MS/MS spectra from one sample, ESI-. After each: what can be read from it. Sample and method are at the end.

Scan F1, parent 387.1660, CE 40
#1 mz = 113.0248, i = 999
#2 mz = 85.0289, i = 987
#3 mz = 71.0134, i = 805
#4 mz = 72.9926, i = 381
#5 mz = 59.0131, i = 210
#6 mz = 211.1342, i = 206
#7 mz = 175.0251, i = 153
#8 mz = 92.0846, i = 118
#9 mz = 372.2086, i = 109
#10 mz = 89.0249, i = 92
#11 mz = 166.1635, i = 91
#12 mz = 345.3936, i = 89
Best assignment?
Ion C18H27O9-, likely [M-H]- of C18H28O9; structure open. Confidence 0.92. RT 9.1 min.
Fragment ions: 59.0131 C2H3O2- | 71.0134 C3H3O2- | 72.9926 C2HO3- | 85.0289 C4H5O2- | 89.0249 C3H5O3- | 113.0248 C5H5O3- | 175.0251 C6H7O6- | 211.1342 C12H19O3-

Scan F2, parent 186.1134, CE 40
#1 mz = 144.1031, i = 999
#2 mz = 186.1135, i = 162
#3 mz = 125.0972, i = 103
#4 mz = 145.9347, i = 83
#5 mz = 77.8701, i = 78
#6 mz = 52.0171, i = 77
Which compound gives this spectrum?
Ion C9H16NO3-, likely [M-H]- of C9H17NO3; structure open. Class: Carboxylic acids and derivatives. Confidence 0.90. RT 9.1 min.
Fragment ions: 125.0972 C8H13O- | 144.1031 C7H14NO2- | 186.1135 C9H16NO3- (precursor)
Chance of each structure for C9H17NO3 [M-H]-: 2-acetamidoheptanoic acid, CCCCCC(NC(C)=O)C(=O)O: 25% | 2-acetamido-5-methylhexanoic acid, CC(=O)NC(CCC(C)C)C(=O)O: 5% | not listed: 70%

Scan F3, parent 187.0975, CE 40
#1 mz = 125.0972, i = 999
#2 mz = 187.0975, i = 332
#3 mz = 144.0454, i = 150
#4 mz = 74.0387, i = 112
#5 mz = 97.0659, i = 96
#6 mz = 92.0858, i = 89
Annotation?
Ion C9H15O4-, likely [M-H]- of C9H16O4; structure open. Confidence 0.94. RT 9.2 min.
Fragment ions: 97.0659 C6H9O- | 125.0972 C8H13O- | 187.0975 C9H15O4- (precursor)
Chance of each structure for C9H16O4 [M-H]-: Azelaic acid, O=C(O)CCCCCCCC(=O)O: 48% | not listed: 52%

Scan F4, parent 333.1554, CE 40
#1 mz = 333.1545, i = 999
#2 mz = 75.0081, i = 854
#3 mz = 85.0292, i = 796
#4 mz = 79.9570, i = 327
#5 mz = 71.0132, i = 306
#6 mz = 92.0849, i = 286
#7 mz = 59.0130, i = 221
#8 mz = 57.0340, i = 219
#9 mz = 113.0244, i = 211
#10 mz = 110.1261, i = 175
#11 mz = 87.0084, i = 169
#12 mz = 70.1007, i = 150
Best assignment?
Ion C15H25O8-, likely [M-H]- of C15H26O8; structure open. Confidence 0.95. RT 9.2 min.
Fragment ions: 57.0340 C3H5O- | 59.0130 C2H3O2- | 71.0132 C3H3O2- | 75.0081 C2H3O3- | 85.0292 C4H5O2- | 87.0084 C3H3O3- | 113.0244 C5H5O3- | 333.1545 C15H25O8- (precursor)

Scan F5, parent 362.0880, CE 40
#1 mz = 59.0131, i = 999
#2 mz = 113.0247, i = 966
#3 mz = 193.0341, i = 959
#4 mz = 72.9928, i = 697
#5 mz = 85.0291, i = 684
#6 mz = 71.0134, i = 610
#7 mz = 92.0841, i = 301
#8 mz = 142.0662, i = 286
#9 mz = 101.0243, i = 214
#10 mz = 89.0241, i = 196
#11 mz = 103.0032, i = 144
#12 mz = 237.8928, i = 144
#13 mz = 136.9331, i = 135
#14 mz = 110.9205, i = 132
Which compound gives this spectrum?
Ion C17H16NO8-, likely [M-H]- of C17H17NO8; structure open. Confidence 0.94. RT 9.2 min.
Fragment ions: 59.0131 C2H3O2- | 71.0134 C3H3O2- | 72.9928 C2HO3- | 85.0291 C4H5O2- | 89.0241 C3H5O3- | 101.0243 C4H5O3- | 103.0032 C3H3O4- | 113.0247 C5H5O3- | 142.0662 C10H8N-

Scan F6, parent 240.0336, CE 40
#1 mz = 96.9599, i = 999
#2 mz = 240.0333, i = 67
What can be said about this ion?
Ion C10H10NO4S-, likely [M-H]- of C10H11NO4S; structure open. Class: Indoles and derivatives. Confidence 1.00. RT 9.2 min.
Fragment ions: 96.9599 HO4S- | 240.0333 C10H10NO4S- (precursor)
Chance of each structure for C10H11NO4S [M-H]-: O=S(=O)(O)OCCc1c[nH]c2ccccc12 (in silico): 11% | O=S(=O)(O)OCCc1cc2ccccc2[nH]1 (in silico): 5% | not listed: 84%

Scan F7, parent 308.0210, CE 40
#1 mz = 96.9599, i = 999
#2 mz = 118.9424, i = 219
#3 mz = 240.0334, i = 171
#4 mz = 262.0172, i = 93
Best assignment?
Composition C11H11NNaO6S-; not identified further. Class: Indoles and derivatives. This ion alone may not settle the call. Confidence 0.92. RT 9.2 min.
Fragment ions: 96.9599 HO4S- | 240.0334 C10H10NO4S-

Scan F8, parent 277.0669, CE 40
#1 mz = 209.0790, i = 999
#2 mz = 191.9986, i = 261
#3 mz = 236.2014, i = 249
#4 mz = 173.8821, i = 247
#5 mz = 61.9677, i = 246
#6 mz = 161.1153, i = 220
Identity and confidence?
No annotation. RT 9.3 min.

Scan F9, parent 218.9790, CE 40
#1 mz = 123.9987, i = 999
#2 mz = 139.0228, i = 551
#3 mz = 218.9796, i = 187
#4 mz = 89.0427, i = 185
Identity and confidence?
Best ion formula, uncertain: C7H7O4S2-. Confidence 0.82. RT 9.3 min.
Fragment ions: 123.9987 C6H4OS-• | 139.0228 C7H7OS- | 218.9796 C7H7O4S2- (precursor)

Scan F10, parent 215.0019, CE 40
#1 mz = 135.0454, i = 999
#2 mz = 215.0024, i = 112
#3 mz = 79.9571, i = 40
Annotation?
Ion C8H7O5S-, likely [M-H]- of C8H8O5S; structure open. Confidence 0.99. RT 9.3 min.
Fragment ions: 135.0454 C8H7O2- | 215.0024 C8H7O5S- (precursor)
Chance of each structure for C8H8O5S [M-H]-: (5-ethenyl-2-hydroxyphenyl)oxidanesulfonic acid, C=Cc1ccc(O)c(OS(=O)(=O)O)c1: 21% | (4-ethenyl-2-hydroxyphenyl) hydrogen sulfate, C=Cc1ccc(OS(=O)(=O)O)c(O)c1 (in silico): 5% | not listed: 74%

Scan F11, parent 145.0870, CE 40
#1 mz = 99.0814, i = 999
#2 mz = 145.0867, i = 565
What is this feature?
Composition C7H13O3-; not identified further. Confidence 0.99. RT 9.3 min.
Fragment ions: 99.0814 C6H11O- | 145.0867 C7H13O3- (precursor)

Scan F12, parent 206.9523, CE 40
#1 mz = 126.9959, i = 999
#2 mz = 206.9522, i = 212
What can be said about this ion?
Ion C6H4ClO4S-, likely [M-H]- of C6H5ClO4S; structure open. Confidence 0.92. RT 9.3 min.
Fragment ions: 126.9959 C6H4ClO- | 206.9522 C6H4ClO4S- (precursor)

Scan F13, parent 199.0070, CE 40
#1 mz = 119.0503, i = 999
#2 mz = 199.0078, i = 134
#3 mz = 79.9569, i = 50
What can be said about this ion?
Ion C8H7O4S-, likely [M-H]- of C8H8O4S; structure open. Class: Organic sulfuric acids and derivatives. Confidence 1.00. RT 9.3 min.
Fragment ions: 119.0503 C8H7O- | 199.0078 C8H7O4S- (precursor)
Chance of each structure for C8H8O4S [M-H]-: (3-ethenylphenyl)oxidanesulfonic acid, C=Cc1cccc(OS(=O)(=O)O)c1: 19% | 4-vinylphenol sulfate, C=Cc1ccc(OS(=O)(=O)O)cc1: 9% | 2-phenylethenyl hydrogen sulfate, O=S(=O)(O)OC=Cc1ccccc1: 4% | not listed: 68%

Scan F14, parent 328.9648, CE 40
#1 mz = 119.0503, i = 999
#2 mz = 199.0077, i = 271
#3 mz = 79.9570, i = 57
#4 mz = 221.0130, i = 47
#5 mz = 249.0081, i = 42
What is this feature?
Level 4: C8H10O10S2 | [M-H]-. RT 9.4 min.
Fragment ions: 119.0503 C8H7O- | 221.0130 C7H9O6S- | 249.0081 C8H9O7S-

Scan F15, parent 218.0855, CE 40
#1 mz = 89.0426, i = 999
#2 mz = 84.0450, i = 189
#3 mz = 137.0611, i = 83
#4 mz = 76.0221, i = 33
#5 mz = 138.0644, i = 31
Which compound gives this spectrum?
Ion C9H16NO3S-, likely [M-H]- of C9H17NO3S; structure open. Class: Carboxylic acids and derivatives. Confidence 1.00. RT 9.4 min.
Fragment ions: 84.0450 C4H6NO- | 89.0426 C4H9S- | 137.0611 C8H9O2-

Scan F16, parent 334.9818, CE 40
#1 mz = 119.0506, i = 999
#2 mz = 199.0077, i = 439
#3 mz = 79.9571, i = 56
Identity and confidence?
No annotation. RT 9.4 min.

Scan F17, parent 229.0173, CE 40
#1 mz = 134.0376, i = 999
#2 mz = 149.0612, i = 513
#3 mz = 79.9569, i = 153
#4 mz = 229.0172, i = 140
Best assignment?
Composition C9H9O5S-; not identified further. Class: Organic sulfuric acids and derivatives. Confidence 1.00. RT 9.4 min.
Fragment ions: 134.0376 C8H6O2-• | 149.0612 C9H9O2- | 229.0172 C9H9O5S- (precursor)

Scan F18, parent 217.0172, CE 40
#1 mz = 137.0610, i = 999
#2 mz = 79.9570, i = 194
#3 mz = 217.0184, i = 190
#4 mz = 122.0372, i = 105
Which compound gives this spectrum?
Ion C8H9O5S-, likely [M-H]- of C8H10O5S; structure open. Class: Organic sulfuric acids and derivatives. Confidence 0.87. RT 9.4 min.
Fragment ions: 122.0372 C7H6O2-• | 137.0610 C8H9O2- | 217.0184 C8H9O5S- (precursor)
Chance of each structure for C8H10O5S [M-H]-: 2-methoxy-4-methylphenol sulfate, COc1cc(C)ccc1OS(=O)(=O)O: 33% | not listed: 67%

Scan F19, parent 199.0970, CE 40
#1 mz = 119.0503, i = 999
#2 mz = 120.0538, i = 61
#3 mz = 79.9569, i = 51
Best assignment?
Composition C10H15O4-; not identified further. Confidence 0.97. RT 9.4 min.
Fragment ions: 119.0503 C8H7O-

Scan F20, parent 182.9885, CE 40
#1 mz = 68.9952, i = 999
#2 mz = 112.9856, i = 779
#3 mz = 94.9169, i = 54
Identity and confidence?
Composition C3HF6O2-; not identified further. Class: Organooxygen compounds. Confidence 0.99. RT 9.5 min.
Fragment ions: 68.9952 CF3- | 112.9856 C2F3O2-

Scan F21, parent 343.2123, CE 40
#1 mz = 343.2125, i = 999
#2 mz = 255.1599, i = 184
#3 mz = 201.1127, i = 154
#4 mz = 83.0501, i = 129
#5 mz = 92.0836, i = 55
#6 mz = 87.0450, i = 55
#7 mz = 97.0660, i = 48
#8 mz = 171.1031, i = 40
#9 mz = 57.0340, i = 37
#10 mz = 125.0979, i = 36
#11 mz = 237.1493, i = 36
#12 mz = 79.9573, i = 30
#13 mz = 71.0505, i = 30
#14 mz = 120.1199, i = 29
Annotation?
Composition C18H31O6-; not identified further. Class: Fatty Acyls. Confidence 1.00. RT 9.5 min.
Fragment ions: 57.0340 C3H5O- | 71.0505 C4H7O- | 83.0501 C5H7O- | 87.0450 C4H7O2- | 97.0660 C6H9O- | 125.0979 C8H13O- | 171.1031 C9H15O3- | 201.1127 C10H17O4- | 237.1493 C14H21O3- | 255.1599 C14H23O4- | 343.2125 C18H31O6- (precursor)

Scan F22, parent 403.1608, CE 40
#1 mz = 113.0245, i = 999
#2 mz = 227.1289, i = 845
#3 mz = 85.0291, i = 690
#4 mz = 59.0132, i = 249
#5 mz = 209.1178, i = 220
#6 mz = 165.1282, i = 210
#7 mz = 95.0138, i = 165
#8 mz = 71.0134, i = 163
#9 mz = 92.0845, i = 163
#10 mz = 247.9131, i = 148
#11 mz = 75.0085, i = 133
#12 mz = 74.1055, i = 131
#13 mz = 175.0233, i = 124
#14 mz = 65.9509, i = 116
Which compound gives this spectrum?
Ion C18H27O10-, likely [M-H]- of C18H28O10; structure open. Confidence 0.93. RT 9.6 min.
Fragment ions: 59.0132 C2H3O2- | 71.0134 C3H3O2- | 75.0085 C2H3O3- | 85.0291 C4H5O2- | 95.0138 C5H3O2- | 113.0245 C5H5O3- | 165.1282 C11H17O- | 209.1178 C12H17O3- | 227.1289 C12H19O4-

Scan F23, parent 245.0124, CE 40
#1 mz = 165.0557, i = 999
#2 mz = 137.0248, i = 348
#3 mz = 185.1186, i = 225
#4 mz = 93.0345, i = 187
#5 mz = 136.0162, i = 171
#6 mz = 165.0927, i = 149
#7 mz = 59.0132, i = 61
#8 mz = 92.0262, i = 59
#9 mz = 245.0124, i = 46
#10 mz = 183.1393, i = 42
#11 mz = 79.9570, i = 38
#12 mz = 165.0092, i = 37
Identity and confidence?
Composition C9H9O6S-; not identified further. Class: Benzene and substituted derivatives. Confidence 1.00. RT 9.6 min.
Fragment ions: 59.0132 C2H3O2- | 93.0345 C6H5O- | 136.0162 C7H4O3-• | 137.0248 C7H5O3- | 165.0557 C9H9O3- | 245.0124 C9H9O6S- (precursor)

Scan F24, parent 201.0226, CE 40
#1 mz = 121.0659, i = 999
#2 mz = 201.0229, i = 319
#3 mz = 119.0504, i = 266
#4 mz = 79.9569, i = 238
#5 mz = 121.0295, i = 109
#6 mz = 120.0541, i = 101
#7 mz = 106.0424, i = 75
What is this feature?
Ion C8H9O4S-, likely [M-H]- of C8H10O4S; structure open. Class: Organic sulfuric acids and derivatives. Confidence 0.98. RT 9.6 min.
Fragment ions: 119.0504 C8H7O- | 121.0295 C7H5O2- | 121.0659 C8H9O- | 201.0229 C8H9O4S- (precursor)
Chance of each structure for C8H10O4S [M-H]-: 4-ethylphenyl hydrogen sulfate, CCc1ccc(OS(=O)(=O)O)cc1: 16% | 3-ethylphenyl sulfate, CCc1cccc(OS(=O)(=O)O)c1: 8% | (3,4-dimethylphenyl) hydrogen sulfate, Cc1ccc(OS(=O)(=O)O)cc1C (in silico): 4% | not listed: 72%

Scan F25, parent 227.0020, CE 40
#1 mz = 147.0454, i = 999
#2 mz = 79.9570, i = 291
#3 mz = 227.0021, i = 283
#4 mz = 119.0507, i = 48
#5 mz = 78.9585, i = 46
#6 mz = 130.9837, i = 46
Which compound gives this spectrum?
Ion C9H7O5S-, likely [M-H]- of C9H8O5S; structure open. Confidence 0.99. RT 9.6 min.
Fragment ions: 119.0507 C8H7O- | 147.0454 C9H7O2- | 227.0021 C9H7O5S- (precursor)
Chance of each structure for C9H8O5S [M-H]-: {4-[(1E)-3-oxoprop-1-en-1-yl]phenyl}oxidanesulfonic acid, O=CC=Cc1ccc(OS(=O)(=O)O)cc1: 10% | not listed: 90%

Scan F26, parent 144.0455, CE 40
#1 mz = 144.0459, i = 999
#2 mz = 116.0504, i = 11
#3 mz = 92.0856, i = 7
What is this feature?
Ion C9H6NO-, likely [M-H]- of C9H7NO; structure open. Confidence 0.95. RT 9.7 min.
Fragment ions: 116.0504 C8H6N- | 144.0459 C9H6NO- (precursor)

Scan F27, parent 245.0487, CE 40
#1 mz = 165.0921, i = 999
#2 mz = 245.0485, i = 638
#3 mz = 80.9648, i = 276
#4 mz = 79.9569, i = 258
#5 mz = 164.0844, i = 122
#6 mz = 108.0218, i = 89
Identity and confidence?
Composition C10H13O5S-; not identified further. Class: Organic sulfuric acids and derivatives. Confidence 1.00. RT 9.7 min.
Fragment ions: 80.9648 HO3S- | 164.0844 C10H12O2-• | 165.0921 C10H13O2- | 245.0485 C10H13O5S- (precursor)

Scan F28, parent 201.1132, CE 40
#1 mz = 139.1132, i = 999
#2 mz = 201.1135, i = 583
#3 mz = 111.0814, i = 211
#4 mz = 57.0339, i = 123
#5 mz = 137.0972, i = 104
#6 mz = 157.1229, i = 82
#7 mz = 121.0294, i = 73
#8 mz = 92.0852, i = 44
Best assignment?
Ion C10H17O4-, likely [M-H]- of C10H18O4; structure open. Class: Fatty Acyls. Confidence 0.97. RT 9.8 min.
Fragment ions: 57.0339 C3H5O- | 111.0814 C7H11O- | 121.0294 C7H5O2- | 137.0972 C9H13O- | 139.1132 C9H15O- | 157.1229 C9H17O2- | 201.1135 C10H17O4- (precursor)

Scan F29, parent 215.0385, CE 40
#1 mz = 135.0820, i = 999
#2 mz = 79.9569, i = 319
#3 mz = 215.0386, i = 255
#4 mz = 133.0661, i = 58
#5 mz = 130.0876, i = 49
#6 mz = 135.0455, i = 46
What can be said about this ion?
Ion C9H11O4S-, likely [M-H]- of C9H12O4S; structure open. Class: Organic sulfuric acids and derivatives. Confidence 0.99. RT 9.9 min.
Fragment ions: 133.0661 C9H9O- | 135.0455 C8H7O2- | 135.0820 C9H11O- | 215.0386 C9H11O4S- (precursor)
Chance of each structure for C9H12O4S [M-H]-: 4-isopropylphenyl sulfate, CC(C)c1ccc(OS(=O)(=O)O)cc1: 13% | CC(C)c1cccc(OS(=O)(=O)O)c1 (in silico): 7% | not listed: 80%

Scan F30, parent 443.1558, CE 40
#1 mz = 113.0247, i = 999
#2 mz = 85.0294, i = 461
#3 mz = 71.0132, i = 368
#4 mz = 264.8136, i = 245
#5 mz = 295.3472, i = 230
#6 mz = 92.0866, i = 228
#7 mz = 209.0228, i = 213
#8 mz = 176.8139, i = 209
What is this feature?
Composition C20H27O11-; not identified further. Confidence 0.92. RT 9.9 min.
Fragment ions: 71.0132 C3H3O2- | 85.0294 C4H5O2- | 113.0247 C5H5O3-

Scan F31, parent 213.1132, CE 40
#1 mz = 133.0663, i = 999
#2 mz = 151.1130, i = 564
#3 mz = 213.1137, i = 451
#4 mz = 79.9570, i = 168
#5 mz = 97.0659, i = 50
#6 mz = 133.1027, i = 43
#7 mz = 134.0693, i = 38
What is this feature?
Ion C11H17O4-, likely [M-H]- of C11H18O4; structure open. Class: Fatty Acyls. Confidence 0.96. RT 10.0 min.
Fragment ions: 97.0659 C6H9O- | 133.0663 C9H9O- | 133.1027 C10H13- | 151.1130 C10H15O- | 213.1137 C11H17O4- (precursor)

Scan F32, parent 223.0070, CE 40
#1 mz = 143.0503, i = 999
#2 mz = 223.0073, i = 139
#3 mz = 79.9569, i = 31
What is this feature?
Ion C10H7O4S-, likely [M-H]- of C10H8O4S; structure open. Class: Naphthalenes. Confidence 1.00. RT 10.0 min.
Fragment ions: 143.0503 C10H7O- | 223.0073 C10H7O4S- (precursor)
Chance of each structure for C10H8O4S [M-H]-: 2-naphthyl sulfate, O=S(=O)(O)Oc1ccc2ccccc2c1: 19% | naphthalen-1-yl hydrogen sulfate, O=S(=O)(O)Oc1cccc2ccccc12: 9% | not listed: 72%

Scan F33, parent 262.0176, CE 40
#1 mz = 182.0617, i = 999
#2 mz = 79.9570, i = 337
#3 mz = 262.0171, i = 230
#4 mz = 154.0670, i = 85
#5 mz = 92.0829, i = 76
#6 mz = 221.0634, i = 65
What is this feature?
Ion C12H8NO4S-, likely [M-H]- of C12H9NO4S; structure open. Confidence 0.92. RT 10.0 min.
Fragment ions: 154.0670 C11H8N- | 182.0617 C12H8NO- | 262.0171 C12H8NO4S- (precursor)

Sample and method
Organism: Canis lupus familiaris
Acquired on: Thermo Q Exactive Orbitrap
This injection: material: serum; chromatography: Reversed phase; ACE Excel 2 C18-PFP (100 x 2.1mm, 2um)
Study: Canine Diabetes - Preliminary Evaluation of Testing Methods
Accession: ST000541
